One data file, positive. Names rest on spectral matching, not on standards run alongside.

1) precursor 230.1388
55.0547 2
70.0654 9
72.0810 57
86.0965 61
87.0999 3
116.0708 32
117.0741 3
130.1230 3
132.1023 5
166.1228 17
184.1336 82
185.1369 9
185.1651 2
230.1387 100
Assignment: The ion is C11H20NO4+. RT 55 s.
Peak formulas, by exact mass: m/z 230.1387 C11H20NO4+ (precursor) | m/z 184.1336 C10H18NO2+ (loss of CH2O2) | m/z 166.1228 C10H16NO+ (loss of CH2O2 + H2O) | m/z 132.1023 C6H14NO2+ (loss of C5H6O2) | m/z 116.0708 C5H10NO2+ (loss of C6H10O2) | m/z 86.0965 C5H12N+ (loss of C6H8O4) | m/z 72.0810 C4H10N+ (loss of C7H10O4) | m/z 70.0654 C4H8N+ (loss of C7H12O4)

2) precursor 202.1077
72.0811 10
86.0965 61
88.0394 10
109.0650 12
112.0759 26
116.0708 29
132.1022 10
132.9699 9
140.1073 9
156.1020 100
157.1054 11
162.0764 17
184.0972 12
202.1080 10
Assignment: The ion is C9H16NO4+. RT 55 s.
Peak formulas, by exact mass: m/z 202.1080 C9H16NO4+ (precursor) | m/z 184.0972 C9H14NO3+ (loss of H2O) | m/z 162.0764 C6H12NO4+ (loss of C3H4) | m/z 156.1020 C8H14NO2+ (loss of CH2O2) | m/z 140.1073 C8H14NO+ (loss of CH2O3) | m/z 132.1022 C6H14NO2+ (loss of C3H2O2) | m/z 116.0708 C5H10NO2+ (loss of C4H6O2) | m/z 112.0759 C6H10NO+ (loss of C3H6O3) | m/z 109.0650 C7H9O+ (loss of C2H7NO3) | m/z 88.0394 C3H6NO2+ (loss of C6H10O2) | m/z 86.0965 C5H12N+ (loss of C4H4O4) | m/z 72.0811 C4H10N+ (loss of C5H6O4)

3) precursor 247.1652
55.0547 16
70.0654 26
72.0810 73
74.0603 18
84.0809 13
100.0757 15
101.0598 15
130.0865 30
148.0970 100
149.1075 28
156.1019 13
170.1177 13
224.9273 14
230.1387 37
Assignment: Ion C11H23N2O4+, likely [M+H]+ of C11H22N2O4; structure open. RT 57 s.
Peak formulas, by exact mass: m/z 230.1387 C11H20NO4+ (loss of NH3) | m/z 170.1177 C9H16NO2+ (loss of C2H7NO2) | m/z 156.1019 C8H14NO2+ (loss of C3H9NO2) | m/z 149.1075 C9H13N2+ (loss of C2H10O4) | m/z 148.0970 C6H14NO3+ (loss of C5H9NO) | m/z 130.0865 C6H12NO2+ (loss of C5H11NO2) | m/z 101.0598 C5H9O2+ (loss of C6H14N2O2) | m/z 100.0757 C5H10NO+ (loss of C6H13NO3) | m/z 84.0809 C5H10N+ (loss of C6H13NO4) | m/z 74.0603 C3H8NO+ (loss of C8H15NO3) | m/z 72.0810 C4H10N+ (loss of C7H13NO4) | m/z 70.0654 C4H8N+ (loss of C7H15NO4) | m/z 55.0547 C4H7+ (loss of C7H16N2O4)

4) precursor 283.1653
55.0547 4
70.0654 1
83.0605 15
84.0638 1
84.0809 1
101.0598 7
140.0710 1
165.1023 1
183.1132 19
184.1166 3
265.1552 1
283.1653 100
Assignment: Best ion formula, uncertain: C14H23N2O4+. RT 57 s.
Peak formulas, by exact mass: m/z 283.1653 C14H23N2O4+ (precursor) | m/z 183.1132 C9H15N2O2+ (loss of C5H8O2) | m/z 101.0598 C5H9O2+ (loss of C9H14N2O2) | m/z 84.0809 C5H10N+ (loss of C9H13NO4) | m/z 83.0605 C4H7N2+ | m/z 55.0547 C4H7+
Candidates for C14H23N2O4 [M]+, with the chance of each: 16% Cc1n(CCCCC(=O)O)cc[n+]1CCCCC(=O)O (in silico) | 84% other

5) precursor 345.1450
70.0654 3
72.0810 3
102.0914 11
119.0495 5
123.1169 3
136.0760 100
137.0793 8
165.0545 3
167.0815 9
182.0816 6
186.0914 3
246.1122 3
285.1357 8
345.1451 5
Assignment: C18H20N2O5, [M+H]+: Tyr-Tyr or an isomer (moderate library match). NC(Cc1ccc(O)cc1)C(=O)NC(Cc1ccc(O)cc1)C(=O)O. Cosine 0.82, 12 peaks. RT 62 s.
Peak formulas, by exact mass: m/z 345.1451 C18H21N2O5+ (precursor) | m/z 182.0816 C9H12NO3+ (loss of C9H9NO2) | m/z 165.0545 C9H9O3+ (loss of C9H12N2O2) | m/z 136.0760 C8H10NO+ | m/z 123.1169 C9H15+ | m/z 119.0495 C8H7O+ | m/z 102.0914 C5H12NO+

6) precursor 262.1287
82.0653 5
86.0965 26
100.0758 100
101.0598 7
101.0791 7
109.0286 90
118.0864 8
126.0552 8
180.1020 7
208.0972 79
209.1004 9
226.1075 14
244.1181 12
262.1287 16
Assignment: Ion C11H20NO6+, likely [M+H]+ of C11H19NO6; structure open. RT 62 s.
Peak formulas, by exact mass: m/z 262.1287 C11H20NO6+ (precursor) | m/z 244.1181 C11H18NO5+ (loss of H2O) | m/z 226.1075 C11H16NO4+ (loss of 2 H2O) | m/z 208.0972 C11H14NO3+ (loss of 3 H2O) | m/z 180.1020 C10H14NO2+ (loss of CH6O4) | m/z 126.0552 C6H8NO2+ (loss of C5H12O4) | m/z 118.0864 C5H12NO2+ (loss of C6H8O4) | m/z 109.0286 C6H5O2+ (loss of C5H15NO4) | m/z 101.0598 C5H9O2+ (loss of C6H11NO4) | m/z 100.0758 C5H10NO+ (loss of C6H10O5) | m/z 86.0965 C5H12N+ (loss of C6H8O6) | m/z 82.0653 C5H8N+ (loss of C6H12O6)
Candidates for C11H19NO6 [M+H]+, with the chance of each: 14% CC(O)(CC(=O)O)CC(=O)NCCCCC(=O)O (in silico) | 86% other

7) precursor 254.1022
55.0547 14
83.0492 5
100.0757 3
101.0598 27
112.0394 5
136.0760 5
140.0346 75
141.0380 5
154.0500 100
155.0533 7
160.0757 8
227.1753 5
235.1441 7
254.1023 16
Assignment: The ion is C12H16NO5+. RT 62 s.
Peak formulas, by exact mass: m/z 254.1023 C12H16NO5+ (precursor) | m/z 160.0757 C10H10NO+ (loss of C2H6O4) | m/z 154.0500 C7H8NO3+ (loss of C5H8O2) | m/z 140.0346 C6H6NO3+ (loss of C6H10O2) | m/z 136.0760 C8H10NO+ (loss of C4H6O4) | m/z 112.0394 C5H6NO2+ (loss of C7H10O3) | m/z 101.0598 C5H9O2+ (loss of C7H7NO3) | m/z 83.0492 C5H7O+ (loss of C7H9NO4) | m/z 55.0547 C4H7+ (loss of C8H9NO5)

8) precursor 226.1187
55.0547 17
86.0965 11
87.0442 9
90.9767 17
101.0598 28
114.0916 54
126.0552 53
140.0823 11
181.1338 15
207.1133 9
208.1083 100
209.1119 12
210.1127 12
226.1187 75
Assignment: Ion C10H16N3O3+, likely [M+H]+ of C10H15N3O3; structure open. RT 66 s.
Peak formulas, by exact mass: m/z 226.1187 C10H16N3O3+ (precursor) | m/z 208.1083 C10H14N3O2+ (loss of H2O) | m/z 140.0823 C6H10N3O+ (loss of C4H6O2) | m/z 126.0552 C6H8NO2+ (loss of C4H8N2O) | m/z 114.0916 C6H12NO+ (loss of C4H4N2O2) | m/z 101.0598 C5H9O2+ (loss of C5H7N3O) | m/z 87.0442 C4H7O2+ (loss of C6H9N3O) | m/z 86.0965 C5H12N+ (loss of C5H4N2O3) | m/z 55.0547 C4H7+ (loss of C6H9N3O3)

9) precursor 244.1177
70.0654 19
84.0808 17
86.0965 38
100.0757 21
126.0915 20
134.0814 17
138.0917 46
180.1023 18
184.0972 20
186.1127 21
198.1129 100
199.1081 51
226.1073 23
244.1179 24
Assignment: Ion C11H18NO5+, likely [M+H]+ of C11H17NO5; structure open. RT 67 s.
Peak formulas, by exact mass: m/z 244.1179 C11H18NO5+ (precursor) | m/z 226.1073 C11H16NO4+ (loss of H2O) | m/z 198.1129 C10H16NO3+ (loss of CH2O2) | m/z 186.1127 C9H16NO3+ (loss of C2H2O2) | m/z 184.0972 C9H14NO3+ (loss of C2H4O2) | m/z 180.1023 C10H14NO2+ (loss of CH2O2 + H2O) | m/z 138.0917 C8H12NO+ (loss of C3H6O4) | m/z 134.0814 C5H12NO3+ (loss of C6H6O2) | m/z 126.0915 C7H12NO+ (loss of C4H6O4) | m/z 100.0757 C5H10NO+ (loss of C6H8O4) | m/z 86.0965 C5H12N+ (loss of C6H6O5) | m/z 84.0808 C5H10N+ (loss of C6H8O5) | m/z 70.0654 C4H8N+ (loss of C7H10O5)
Candidates for C11H17NO5 [M+H]+, with the chance of each: 11% CC(C)C(NC(=O)CC=CCC(=O)O)C(=O)O (in silico) | 89% other

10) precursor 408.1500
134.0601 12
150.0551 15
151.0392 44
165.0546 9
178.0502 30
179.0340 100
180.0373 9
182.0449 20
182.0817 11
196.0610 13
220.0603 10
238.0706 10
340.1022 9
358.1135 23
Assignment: The ion is C16H26NO11+. RT 68 s.
Peak formulas, by exact mass: m/z 358.1135 C15H20NO9+ (loss of CH6O2) | m/z 340.1022 C15H18NO8+ (loss of CH8O3) | m/z 220.0603 C11H10NO4+ (loss of C5H16O7) | m/z 196.0610 C9H10NO4+ | m/z 182.0817 C9H12NO3+ | m/z 182.0449 C8H8NO4+ | m/z 179.0340 C9H7O4+ | m/z 178.0502 C9H8NO3+ | m/z 165.0546 C9H9O3+ | m/z 151.0392 C8H7O3+ | m/z 150.0551 C8H8NO2+ | m/z 134.0601 C8H8NO+

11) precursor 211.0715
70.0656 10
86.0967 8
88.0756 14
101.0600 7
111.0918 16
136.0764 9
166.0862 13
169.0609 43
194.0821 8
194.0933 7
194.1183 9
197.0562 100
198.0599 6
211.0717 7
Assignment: Ion C9H11N2O4+, likely [M+H]+ of C9H10N2O4; structure open. RT 68 s.
Peak formulas, by exact mass: m/z 211.0717 C9H11N2O4+ (precursor) | m/z 197.0562 C8H9N2O4+ (loss of CH2) | m/z 169.0609 C7H9N2O3+ (loss of C2H2O) | m/z 136.0764 C8H10NO+ (loss of CHNO3) | m/z 111.0918 C6H11N2+ (loss of C3O4) | m/z 101.0600 C5H9O2+ (loss of C4H2N2O2) | m/z 70.0656 C4H8N+ (loss of C5H3NO4)

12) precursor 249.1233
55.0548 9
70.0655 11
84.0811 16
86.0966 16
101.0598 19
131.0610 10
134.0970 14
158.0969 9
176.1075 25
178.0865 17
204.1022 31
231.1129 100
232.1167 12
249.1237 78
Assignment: The ion is C13H17N2O3+. RT 70 s.
Peak formulas, by exact mass: m/z 249.1237 C13H17N2O3+ (precursor) | m/z 231.1129 C13H15N2O2+ (loss of H2O) | m/z 204.1022 C12H14NO2+ (loss of CH3NO) | m/z 178.0865 C10H12NO2+ (loss of C3H5NO) | m/z 176.1075 C11H14NO+ (loss of C2H3NO2) | m/z 158.0969 C11H12N+ (loss of C2H5NO3) | m/z 134.0970 C9H12N+ (loss of C4H5NO3) | m/z 131.0610 C8H7N2+ (loss of C5H10O3) | m/z 101.0598 C5H9O2+ (loss of C8H8N2O) | m/z 86.0966 C5H12N+ (loss of C8H5NO3) | m/z 84.0811 C5H10N+ (loss of C8H7NO3) | m/z 70.0655 C4H8N+ (loss of C9H9NO3) | m/z 55.0548 C4H7+ (loss of C9H10N2O3)

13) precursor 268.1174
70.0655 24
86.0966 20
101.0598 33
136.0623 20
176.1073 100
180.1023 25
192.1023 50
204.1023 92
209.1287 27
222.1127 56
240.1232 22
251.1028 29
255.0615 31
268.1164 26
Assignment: The ion is C13H18NO5+. RT 71 s.
Peak formulas, by exact mass: m/z 268.1164 C13H18NO5+ (precursor) | m/z 240.1232 C12H18NO4+ (loss of CO) | m/z 222.1127 C12H16NO3+ (loss of CH2O2) | m/z 204.1023 C12H14NO2+ (loss of CH2O2 + H2O) | m/z 192.1023 C11H14NO2+ (loss of C2H4O3) | m/z 180.1023 C10H14NO2+ (loss of C3H4O3) | m/z 176.1073 C11H14NO+ (loss of C2H4O4) | m/z 101.0598 C5H9O2+ (loss of C8H9NO3) | m/z 86.0966 C5H12N+ (loss of C8H6O5) | m/z 70.0655 C4H8N+ (loss of C9H10O5)

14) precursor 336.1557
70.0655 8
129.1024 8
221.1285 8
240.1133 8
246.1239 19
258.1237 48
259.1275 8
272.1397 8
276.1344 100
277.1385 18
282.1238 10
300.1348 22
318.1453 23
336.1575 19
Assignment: Ion C16H22N3O5+, likely [M+H]+ of C16H21N3O5; structure open. RT 71 s.
Peak formulas, by exact mass: m/z 336.1575 C16H22N3O5+ (precursor) | m/z 318.1453 C16H20N3O4+ (loss of H2O) | m/z 300.1348 C16H18N3O3+ (loss of 2 H2O) | m/z 282.1238 C16H16N3O2+ (loss of 3 H2O) | m/z 276.1344 C14H18N3O3+ (loss of C2H4O2) | m/z 272.1397 C15H18N3O2+ (loss of CH2O2 + H2O) | m/z 258.1237 C14H16N3O2+ (loss of C2H6O3) | m/z 246.1239 C13H16N3O2+ (loss of C3H6O3) | m/z 240.1133 C14H14N3O+ (loss of C2H8O4) | m/z 221.1285 C12H17N2O2+ (loss of C4H5NO3) | m/z 129.1024 C6H13N2O+ | m/z 70.0655 C4H8N+

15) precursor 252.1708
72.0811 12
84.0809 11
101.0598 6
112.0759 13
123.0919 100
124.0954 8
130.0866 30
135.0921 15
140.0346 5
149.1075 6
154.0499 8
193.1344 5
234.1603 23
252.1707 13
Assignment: The ion is C13H22N3O2+. RT 78 s.
Peak formulas, by exact mass: m/z 252.1707 C13H22N3O2+ (precursor) | m/z 234.1603 C13H20N3O+ (loss of H2O) | m/z 193.1344 C11H17N2O+ (loss of C2H5NO) | m/z 149.1075 C9H13N2+ (loss of C4H9NO2) | m/z 135.0921 C8H11N2+ (loss of C5H11NO2) | m/z 130.0866 C6H12NO2+ (loss of C7H10N2) | m/z 123.0919 C7H11N2+ (loss of C6H11NO2) | m/z 112.0759 C6H10NO+ (loss of C7H12N2O) | m/z 101.0598 C5H9O2+ (loss of C8H13N3) | m/z 84.0809 C5H10N+ (loss of C8H12N2O2) | m/z 72.0811 C4H10N+ (loss of C9H12N2O2)

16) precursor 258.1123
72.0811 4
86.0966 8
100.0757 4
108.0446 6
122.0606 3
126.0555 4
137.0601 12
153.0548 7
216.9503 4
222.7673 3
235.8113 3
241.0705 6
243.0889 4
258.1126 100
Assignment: Best ion formula, uncertain: C15H16NO3+. RT 81 s.
Peak formulas, by exact mass: m/z 258.1126 C15H16NO3+ (precursor) | m/z 243.0889 C14H13NO3+• | m/z 153.0548 C8H9O3+ (loss of C7H7N) | m/z 137.0601 C8H9O2+ (loss of C7H7NO) | m/z 126.0555 C6H8NO2+ (loss of C9H8O) | m/z 122.0606 C7H8NO+ (loss of C8H8O2) | m/z 108.0446 C6H6NO+ (loss of C9H10O2) | m/z 100.0757 C5H10NO+ (loss of C10H6O2) | m/z 72.0811 C4H10N+ (loss of C11H6O3)
Candidates for C15H15NO3 [M+H]+, with the chance of each: 19% N-[(4-hydroxy-3-methoxyphenyl)methyl]benzamide, COc1cc(CNC(=O)c2ccccc2)ccc1O | 81% other

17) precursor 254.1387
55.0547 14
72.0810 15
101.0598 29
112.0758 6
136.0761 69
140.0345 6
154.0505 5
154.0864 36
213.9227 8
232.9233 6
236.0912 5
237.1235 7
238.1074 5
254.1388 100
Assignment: The ion is C13H20NO4+. RT 84 s.
Peak formulas, by exact mass: m/z 254.1388 C13H20NO4+ (precursor) | m/z 238.1074 C12H16NO4+ (loss of CH4) | m/z 154.0864 C8H12NO2+ (loss of C5H8O2) | m/z 154.0505 C7H8NO3+ (loss of C6H12O) | m/z 140.0345 C6H6NO3+ (loss of C7H14O) | m/z 136.0761 C8H10NO+ (loss of C5H10O3) | m/z 112.0758 C6H10NO+ (loss of C7H10O3) | m/z 101.0598 C5H9O2+ (loss of C8H11NO2) | m/z 72.0810 C4H10N+ (loss of C9H10O4) | m/z 55.0547 C4H7+ (loss of C9H13NO4)

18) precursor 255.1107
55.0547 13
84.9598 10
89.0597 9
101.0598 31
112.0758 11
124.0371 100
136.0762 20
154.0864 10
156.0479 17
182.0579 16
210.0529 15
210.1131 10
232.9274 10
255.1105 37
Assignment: Ion C13H16N2NaO2+, likely [M+Na]+ of C13H16N2O2; structure open. RT 88 s.
Peak formulas, by exact mass: m/z 255.1105 C13H16N2NaO2+ (precursor) | m/z 210.0529 C11H9NNaO2+ (loss of C2H7N) | m/z 182.0579 C10H9NNaO+ (loss of C3H7NO) | m/z 154.0864 C8H12NO2+ (loss of C5H4NNa) | m/z 136.0762 C8H10NO+ (loss of C5H6NNaO) | m/z 124.0371 C4H7NNaO2+ (loss of C9H9N) | m/z 112.0758 C6H10NO+ (loss of C7H6NNaO) | m/z 101.0598 C5H9O2+ (loss of C8H7N2Na) | m/z 55.0547 C4H7+
Candidates for C13H16N2O2 [M+Na]+, with the chance of each: 22% 2-(dimethylamino)-3-(1H-indol-3-yl)propanoic acid, CN(C)C(Cc1c[nH]c2ccccc12)C(=O)O | 4% 2-(ethylamino)-3-(1H-indol-3-yl)propanoic acid, CCNC(Cc1c[nH]c2ccccc12)C(=O)O | 74% other

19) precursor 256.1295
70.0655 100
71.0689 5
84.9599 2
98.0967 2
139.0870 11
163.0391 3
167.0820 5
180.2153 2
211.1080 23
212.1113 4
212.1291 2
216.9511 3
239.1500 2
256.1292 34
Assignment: The ion is C11H18N3O4+. RT 100 s.
Peak formulas, by exact mass: m/z 256.1292 C11H18N3O4+ (precursor) | m/z 211.1080 C10H15N2O3+ (loss of CH3NO) | m/z 167.0820 C8H11N2O2+ (loss of C3H7NO2) | m/z 139.0870 C7H11N2O+ (loss of C4H7NO3) | m/z 70.0655 C4H8N+ (loss of C7H10N2O4)

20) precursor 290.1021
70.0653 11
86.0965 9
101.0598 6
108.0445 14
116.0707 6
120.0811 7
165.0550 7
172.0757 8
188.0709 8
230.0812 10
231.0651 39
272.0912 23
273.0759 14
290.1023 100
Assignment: The ion is C15H16NO5+. RT 107 s.
Peak formulas, by exact mass: m/z 290.1023 C15H16NO5+ (precursor) | m/z 273.0759 C15H13O5+ (loss of NH3) | m/z 272.0912 C15H14NO4+ (loss of H2O) | m/z 231.0651 C13H11O4+ (loss of C2H5NO) | m/z 230.0812 C13H12NO3+ (loss of C2H4O2) | m/z 188.0709 C11H10NO2+ (loss of C4H6O3) | m/z 172.0757 C11H10NO+ (loss of C4H6O4) | m/z 165.0550 C9H9O3+ (loss of C6H7NO2) | m/z 120.0811 C8H10N+ (loss of C7H6O5) | m/z 116.0707 C5H10NO2+ (loss of C10H6O3) | m/z 108.0445 C6H6NO+ (loss of C9H10O4) | m/z 101.0598 C5H9O2+ (loss of C10H7NO3) | m/z 70.0653 C4H8N+

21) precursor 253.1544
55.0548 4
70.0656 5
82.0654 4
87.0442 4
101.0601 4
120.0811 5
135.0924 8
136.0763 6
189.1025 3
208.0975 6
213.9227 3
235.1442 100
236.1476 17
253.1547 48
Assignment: Ion C13H21N2O3+, likely [M+H]+ of C13H20N2O3; structure open. RT 109 s.
Peak formulas, by exact mass: m/z 253.1547 C13H21N2O3+ (precursor) | m/z 235.1442 C13H19N2O2+ (loss of H2O) | m/z 208.0975 C11H14NO3+ (loss of C2H7N) | m/z 136.0763 C8H10NO+ (loss of C5H11NO2) | m/z 135.0924 C8H11N2+ (loss of C5H10O3) | m/z 120.0811 C8H10N+ (loss of C5H11NO3) | m/z 101.0601 C5H9O2+ (loss of C8H12N2O) | m/z 70.0656 C4H8N+ (loss of C9H13NO3)

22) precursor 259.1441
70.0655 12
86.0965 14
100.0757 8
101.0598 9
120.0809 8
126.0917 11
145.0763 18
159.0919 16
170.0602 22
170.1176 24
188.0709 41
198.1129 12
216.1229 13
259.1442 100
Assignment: The ion is C15H19N2O2+. RT 112 s.
Peak formulas, by exact mass: m/z 259.1442 C15H19N2O2+ (precursor) | m/z 188.0709 C11H10NO2+ (loss of C4H9N) | m/z 170.1176 C9H16NO2+ (loss of C6H3N) | m/z 170.0602 C11H8NO+ (loss of C4H11NO) | m/z 159.0919 C10H11N2+ (loss of C5H8O2) | m/z 145.0763 C9H9N2+ (loss of C6H10O2) | m/z 126.0917 C7H12NO+ (loss of C8H7NO) | m/z 120.0809 C8H10N+ (loss of C7H9NO2) | m/z 101.0598 C5H9O2+ (loss of C10H10N2) | m/z 100.0757 C5H10NO+ (loss of C10H9NO) | m/z 86.0965 C5H12N+ (loss of C10H7NO2) | m/z 70.0655 C4H8N+ (loss of C11H11NO2)
Candidates for C15H18N2O2 [M+H]+, with the chance of each: 16% N-[2-(5-hydroxy-1H-indol-3-yl)ethyl]cyclobutanecarboxamide, O=C(NCCc1c[nH]c2ccc(O)cc12)C1CCC1 | 5% CC=C(C)C(=O)NCCc1c[nH]c2ccc(O)cc12 (in silico) | 4% CC(C)=CC(=O)NCCc1c[nH]c2ccc(O)cc12 (in silico) | 75% other

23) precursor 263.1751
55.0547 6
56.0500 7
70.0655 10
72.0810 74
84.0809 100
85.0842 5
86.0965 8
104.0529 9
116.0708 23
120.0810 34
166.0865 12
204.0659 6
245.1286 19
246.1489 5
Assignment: The ion is C15H23N2O2+. RT 117 s.
Peak formulas, by exact mass: m/z 246.1489 C15H20NO2+ (loss of NH3) | m/z 166.0865 C9H12NO2+ (loss of C6H11N) | m/z 120.0810 C8H10N+ (loss of C7H13NO2) | m/z 116.0708 C5H10NO2+ (loss of C10H13N) | m/z 86.0965 C5H12N+ (loss of C10H11NO2) | m/z 84.0809 C5H10N+ (loss of C10H13NO2) | m/z 72.0810 C4H10N+ (loss of C11H13NO2) | m/z 70.0655 C4H8N+ (loss of C11H15NO2) | m/z 56.0500 C3H6N+ | m/z 55.0547 C4H7+

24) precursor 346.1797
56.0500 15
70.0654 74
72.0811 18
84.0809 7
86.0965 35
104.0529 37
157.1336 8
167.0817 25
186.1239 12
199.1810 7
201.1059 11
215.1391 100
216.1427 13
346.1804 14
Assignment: Ion C15H28N3O4S+, likely [M+H]+ of C15H27N3O4S; structure open. RT 119 s.
Peak formulas, by exact mass: m/z 346.1804 C15H28N3O4S+ (precursor) | m/z 215.1391 C10H19N2O3+ (loss of C5H9NOS) | m/z 201.1059 C9H17N2OS+ (loss of C6H11NO3) | m/z 199.1810 C11H23N2O+ (loss of C4H5NO3S) | m/z 186.1239 C8H16N3O2+ (loss of C7H12O2S) | m/z 167.0817 C8H11N2O2+ (loss of C7H17NO2S) | m/z 157.1336 C8H17N2O+ (loss of C7H11NO3S) | m/z 104.0529 C4H10NS+ | m/z 86.0965 C5H12N+ | m/z 84.0809 C5H10N+ | m/z 72.0811 C4H10N+ | m/z 70.0654 C4H8N+ | m/z 56.0500 C3H6N+
Candidates for C15H27N3O4S [M+H]+, with the chance of each: 32% Met-Pro-Val, CSCCC(N)C(=O)N1CCCC1C(=O)NC(C(=O)O)C(C)C | 68% other

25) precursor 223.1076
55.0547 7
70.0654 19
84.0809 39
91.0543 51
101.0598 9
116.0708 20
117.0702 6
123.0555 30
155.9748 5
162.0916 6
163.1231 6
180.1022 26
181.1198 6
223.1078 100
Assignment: The ion is C11H15N2O3+. RT 119 s.
Peak formulas, by exact mass: m/z 223.1078 C11H15N2O3+ (precursor) | m/z 180.1022 C10H14NO2+ (loss of HNCO) | m/z 162.0916 C10H12NO+ (loss of CH3NO2) | m/z 123.0555 C6H7N2O+ (loss of C5H8O2) | m/z 117.0702 C9H9+ (loss of C2H6N2O3) | m/z 116.0708 C5H10NO2+ (loss of C6H5NO) | m/z 101.0598 C5H9O2+ (loss of C6H6N2O) | m/z 91.0543 C7H7+ (loss of C4H8N2O3) | m/z 84.0809 C5H10N+ (loss of C6H5NO3) | m/z 70.0654 C4H8N+ (loss of C7H7NO3) | m/z 55.0547 C4H7+ (loss of C7H8N2O3)
Candidates for C11H15N2O3 [M]+, with the chance of each: 30% 5-(3-carbamoylpyridin-1-ium-1-yl)pentanoic acid, NC(=O)c1ccc[n+](CCCCC(=O)O)c1 | 70% other

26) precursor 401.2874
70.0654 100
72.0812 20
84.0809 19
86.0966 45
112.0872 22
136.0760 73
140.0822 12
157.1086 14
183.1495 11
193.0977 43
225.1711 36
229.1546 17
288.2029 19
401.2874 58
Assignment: Ion C18H37N6O4+, likely [M+H]+ of C18H36N6O4; structure open. Class: Polypeptides. RT 120 s.
Peak formulas, by exact mass: m/z 401.2874 C18H37N6O4+ (precursor) | m/z 288.2029 C12H26N5O3+ (loss of C6H11NO) | m/z 229.1546 C11H21N2O3+ (loss of C7H16N4O) | m/z 225.1711 C11H21N4O+ (loss of C7H16N2O3) | m/z 193.0977 C10H13N2O2+ | m/z 183.1495 C10H19N2O+ | m/z 157.1086 C6H13N4O+ | m/z 140.0822 C6H10N3O+ | m/z 136.0760 C8H10NO+ | m/z 112.0872 C5H10N3+ | m/z 86.0966 C5H12N+ | m/z 84.0809 C5H10N+ | m/z 72.0812 C4H10N+ | m/z 70.0654 C4H8N+

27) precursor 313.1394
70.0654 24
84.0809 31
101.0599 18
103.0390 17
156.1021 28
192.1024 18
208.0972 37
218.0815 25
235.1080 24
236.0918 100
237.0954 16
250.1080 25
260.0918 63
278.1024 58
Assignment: The ion is C14H21N2O6+. RT 122 s.
Peak formulas, by exact mass: m/z 278.1024 C14H16NO5+ (loss of H2O + NH3) | m/z 260.0918 C14H14NO4+ (loss of 2 H2O + NH3) | m/z 250.1080 C13H16NO4+ (loss of CH5NO2) | m/z 236.0918 C12H14NO4+ (loss of C2H7NO2) | m/z 235.1080 C12H15N2O3+ (loss of C2H6O3) | m/z 218.0815 C12H12NO3+ (loss of C2H9NO3) | m/z 208.0972 C11H14NO3+ (loss of C3H7NO3) | m/z 192.1024 C11H14NO2+ (loss of C3H7NO4) | m/z 156.1021 C8H14NO2+ (loss of C6H7NO4) | m/z 103.0390 C4H7O3+ | m/z 101.0599 C5H9O2+ | m/z 84.0809 C5H10N+ | m/z 70.0654 C4H8N+

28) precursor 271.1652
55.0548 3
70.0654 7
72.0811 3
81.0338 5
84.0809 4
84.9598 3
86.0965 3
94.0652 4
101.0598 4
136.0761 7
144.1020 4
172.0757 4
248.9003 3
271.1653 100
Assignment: Best ion formula, uncertain: C13H23N2O4+. RT 125 s.
Peak formulas, by exact mass: m/z 271.1653 C13H23N2O4+ (precursor) | m/z 172.0757 C11H10NO+ (loss of C2H13NO3) | m/z 144.1020 C7H14NO2+ (loss of C6H9NO2) | m/z 136.0761 C8H10NO+ (loss of C5H13NO3) | m/z 101.0598 C5H9O2+ (loss of C8H14N2O2) | m/z 94.0652 C6H8N+ (loss of C7H15NO4) | m/z 86.0965 C5H12N+ (loss of C8H11NO4) | m/z 84.0809 C5H10N+ (loss of C8H13NO4) | m/z 81.0338 C5H5O+ (loss of C8H18N2O3) | m/z 72.0811 C4H10N+ (loss of C9H13NO4) | m/z 70.0654 C4H8N+ | m/z 55.0548 C4H7+

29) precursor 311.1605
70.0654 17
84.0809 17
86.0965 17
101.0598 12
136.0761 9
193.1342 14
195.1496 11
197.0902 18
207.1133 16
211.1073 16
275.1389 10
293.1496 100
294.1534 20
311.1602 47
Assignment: Best ion formula, uncertain: C15H23N2O5+. RT 127 s.
Peak formulas, by exact mass: m/z 311.1602 C15H23N2O5+ (precursor) | m/z 293.1496 C15H21N2O4+ (loss of H2O) | m/z 275.1389 C15H19N2O3+ (loss of 2 H2O) | m/z 211.1073 C10H15N2O3+ (loss of C5H8O2) | m/z 207.1133 C11H15N2O2+ (loss of C4H8O3) | m/z 195.1496 C11H19N2O+ (loss of C4H4O4) | m/z 193.1342 C11H17N2O+ (loss of C4H6O4) | m/z 136.0761 C8H10NO+ (loss of C7H13NO4) | m/z 101.0598 C5H9O2+ | m/z 86.0965 C5H12N+ | m/z 84.0809 C5H10N+ | m/z 70.0654 C4H8N+

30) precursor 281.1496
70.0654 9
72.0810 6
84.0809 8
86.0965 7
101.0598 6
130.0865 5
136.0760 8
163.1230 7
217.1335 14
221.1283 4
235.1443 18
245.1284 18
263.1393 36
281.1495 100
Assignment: Ion C14H21N2O4+, likely [M+H]+ of C14H20N2O4; structure open. RT 128 s.
Peak formulas, by exact mass: m/z 281.1495 C14H21N2O4+ (precursor) | m/z 263.1393 C14H19N2O3+ (loss of H2O) | m/z 245.1284 C14H17N2O2+ (loss of 2 H2O) | m/z 235.1443 C13H19N2O2+ (loss of CH2O2) | m/z 221.1283 C12H17N2O2+ (loss of C2H4O2) | m/z 217.1335 C13H17N2O+ (loss of CH2O2 + H2O) | m/z 163.1230 C10H15N2+ (loss of C4H6O4) | m/z 136.0760 C8H10NO+ (loss of C6H11NO3) | m/z 130.0865 C6H12NO2+ (loss of C8H9NO2) | m/z 101.0598 C5H9O2+ (loss of C9H12N2O2) | m/z 86.0965 C5H12N+ (loss of C9H9NO4) | m/z 84.0809 C5H10N+ (loss of C9H11NO4) | m/z 72.0810 C4H10N+ | m/z 70.0654 C4H8N+
